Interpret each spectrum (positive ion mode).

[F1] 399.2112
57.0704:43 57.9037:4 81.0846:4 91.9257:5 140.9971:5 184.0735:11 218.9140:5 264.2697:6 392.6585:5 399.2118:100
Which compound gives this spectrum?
No annotation. Elutes at 480 s.

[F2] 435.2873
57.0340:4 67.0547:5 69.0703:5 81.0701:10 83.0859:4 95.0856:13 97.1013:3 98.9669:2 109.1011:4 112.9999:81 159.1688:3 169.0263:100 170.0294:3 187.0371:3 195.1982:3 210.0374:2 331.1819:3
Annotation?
Peaks explained: 169.0263 C4H10O5P+, 112.9999 CH6O4P+, 95.0856 C7H11+, 81.0701 C6H9+. Ion C22H44O6P+, likely [M+H]+ of C22H43O6P; structure open. Elutes at 484 s.
Possible structures for C22H43O6P [M+H]+ (probability): 15% CCCCCCCCC=CCCCCCCC=COCC(O)COP(=O)(O)OC (in silico); 85% other

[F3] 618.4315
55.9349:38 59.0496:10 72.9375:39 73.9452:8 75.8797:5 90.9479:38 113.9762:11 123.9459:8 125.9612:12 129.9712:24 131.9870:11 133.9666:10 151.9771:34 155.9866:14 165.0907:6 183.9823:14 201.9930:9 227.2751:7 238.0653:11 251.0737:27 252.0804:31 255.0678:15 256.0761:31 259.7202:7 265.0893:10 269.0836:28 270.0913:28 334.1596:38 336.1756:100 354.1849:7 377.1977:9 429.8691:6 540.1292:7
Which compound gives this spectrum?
No annotation. Elutes at 493 s.

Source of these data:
Species: Mus musculus
Mass spectrometer: Q Exactive
Preparation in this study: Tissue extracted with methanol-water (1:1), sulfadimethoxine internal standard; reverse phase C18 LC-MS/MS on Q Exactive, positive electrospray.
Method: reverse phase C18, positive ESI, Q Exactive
Material: caecum
Extract: methanol-water (1:1)
Data set: ABX 3D Mouse Plates 1-16
